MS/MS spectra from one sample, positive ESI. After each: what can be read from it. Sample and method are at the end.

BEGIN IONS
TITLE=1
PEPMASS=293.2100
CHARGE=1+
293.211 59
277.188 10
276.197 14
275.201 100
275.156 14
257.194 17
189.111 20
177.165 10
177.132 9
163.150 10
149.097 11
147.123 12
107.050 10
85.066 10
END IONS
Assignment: The ion is C18H29O3+. (p = 0.93). It comes off at 292 s.
Peak assignments: 85.066: C5H9O+; 107.050: C7H7O+; 149.097: C10H13O+; 177.165: C13H21+; 275.201: C18H27O2+ (H2O lost); 293.211: precursor

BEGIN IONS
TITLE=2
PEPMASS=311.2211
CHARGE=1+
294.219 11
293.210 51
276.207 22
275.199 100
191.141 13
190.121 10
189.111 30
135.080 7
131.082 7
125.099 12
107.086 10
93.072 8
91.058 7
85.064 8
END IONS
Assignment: The ion is C18H31O4+. (p = 1.00). It comes off at 293 s.
Peak assignments: 85.064: C5H9O+; 107.086: C8H11+; 135.080: C9H11O+; 189.111: C9H17O4+; 275.199: C18H27O2+ (2 H2O lost); 293.210: C18H29O3+ (H2O lost)

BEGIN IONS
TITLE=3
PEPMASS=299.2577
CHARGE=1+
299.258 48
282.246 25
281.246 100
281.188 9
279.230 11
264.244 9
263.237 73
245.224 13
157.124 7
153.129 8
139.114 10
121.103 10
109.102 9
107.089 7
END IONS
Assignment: The ion is C18H35O3+. (p = 0.97). It comes off at 297 s.
Peak assignments: 109.102: C8H13+; 121.103: C9H13+; 139.114: C9H15O+; 153.129: C10H17O+; 157.124: C9H17O2+; 245.224: C18H29+ (3 H2O lost); 263.237: C18H31O+ (2 H2O lost); 281.246: C18H33O2+ (H2O lost); 299.258: precursor

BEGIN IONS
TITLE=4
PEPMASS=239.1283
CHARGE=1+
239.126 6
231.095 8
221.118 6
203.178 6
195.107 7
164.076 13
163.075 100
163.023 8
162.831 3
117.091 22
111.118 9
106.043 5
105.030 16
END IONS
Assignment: C13H19O4+; most likely C13H18O4 as [M+H]+. No structure assigned. Likely class: Benzene and substituted derivatives. (p = 0.95). It comes off at 309 s.
Peak assignments: 111.118: C8H15+; 117.091: C6H13O2+; 163.075: C10H11O2+ (C3H8O2 lost); 221.118: C13H17O3+ (H2O lost); 239.126: precursor
Structure candidates for C13H18O4 [M+H]+, most likely first: 1-(2-hydroxypropoxy)propan-2-yl benzoate, CC(O)COCC(C)OC(=O)c1ccccc1 (0.30); 3-(3-hydroxypropoxy)propyl benzoate, O=C(OCCCOCCCO)c1ccccc1 (0.12); 2-(2-hydroxypropoxy)propyl benzoate, CC(O)COC(C)COC(=O)c1ccccc1 (0.06); 1-(1-hydroxypropan-2-yloxy)propan-2-yl benzoate, CC(CO)OCC(C)OC(=O)c1ccccc1 (0.06); 2-(1-hydroxypropan-2-yloxy)propyl benzoate, CC(CO)OC(C)COC(=O)c1ccccc1 (0.03); something else (0.43)

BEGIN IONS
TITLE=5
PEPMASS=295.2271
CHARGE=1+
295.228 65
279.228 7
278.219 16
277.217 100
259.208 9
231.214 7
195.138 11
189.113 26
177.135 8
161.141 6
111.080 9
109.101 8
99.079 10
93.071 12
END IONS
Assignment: The ion is C18H31O3+. (p = 0.99). It comes off at 316 s.
Peak assignments: 93.071: C7H9+; 99.079: C6H11O+; 109.101: C8H13+; 111.080: C7H11O+; 195.138: C12H19O2+; 259.208: C18H27O+ (2 H2O lost); 277.217: C18H29O2+ (H2O lost); 295.228: precursor

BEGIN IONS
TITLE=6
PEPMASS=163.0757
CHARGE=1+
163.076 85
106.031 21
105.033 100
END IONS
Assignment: The ion is C10H11O2+. Possibly formed in the source. (p = 1.00). It comes off at 321 s.
Peak assignments: 105.033: C7H5O+ (C3H6O lost); 163.076: precursor

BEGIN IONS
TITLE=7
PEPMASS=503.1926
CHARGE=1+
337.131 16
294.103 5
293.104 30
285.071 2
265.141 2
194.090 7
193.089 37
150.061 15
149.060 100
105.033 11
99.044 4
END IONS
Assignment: C26H31O10+; most likely C26H30O10 as [M+H]+. No structure assigned. Likely class: Benzene and substituted derivatives. (p = 0.97). It comes off at 334 s.
Peak assignments: 105.033: C7H5O+; 149.060: C9H9O2+; 293.104: C15H17O6+; 337.131: C17H21O7+
Structure candidates for C26H30O10 [M+H]+, most likely first: O=C(CCC(=O)OCCOCCOC(=O)c1ccccc1)OCCOCCOC(=O)c1ccccc1 (in silico) (0.22); something else (0.78)

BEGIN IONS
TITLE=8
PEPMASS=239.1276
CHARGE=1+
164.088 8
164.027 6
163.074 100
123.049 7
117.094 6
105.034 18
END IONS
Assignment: C13H19O4+; most likely C13H18O4 as [M+H]+. No structure assigned. Likely class: Benzene and substituted derivatives. (p = 0.97). It comes off at 347 s.
Peak assignments: 105.034: C7H5O+; 163.074: C10H11O2+ (C3H8O2 lost)
Structure candidates for C13H18O4 [M+H]+, most likely first: 1-(2-hydroxypropoxy)propan-2-yl benzoate, CC(O)COCC(C)OC(=O)c1ccccc1 (0.30); 3-(3-hydroxypropoxy)propyl benzoate, O=C(OCCCOCCCO)c1ccccc1 (0.12); 2-(2-hydroxypropoxy)propyl benzoate, CC(O)COC(C)COC(=O)c1ccccc1 (0.06); 1-(1-hydroxypropan-2-yloxy)propan-2-yl benzoate, CC(CO)OCC(C)OC(=O)c1ccccc1 (0.06); 2-(1-hydroxypropan-2-yloxy)propyl benzoate, CC(CO)OC(C)COC(=O)c1ccccc1 (0.03); something else (0.43)

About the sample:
Sample origin: Homo sapiens
MS platform: maXis
Preparation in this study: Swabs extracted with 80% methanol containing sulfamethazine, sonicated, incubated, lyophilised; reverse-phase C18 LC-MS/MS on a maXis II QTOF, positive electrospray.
Clinical group: deceased
Extract: 80% methanol
Material: skin swab
Treatment: decomposition of donor body outdoors
Method: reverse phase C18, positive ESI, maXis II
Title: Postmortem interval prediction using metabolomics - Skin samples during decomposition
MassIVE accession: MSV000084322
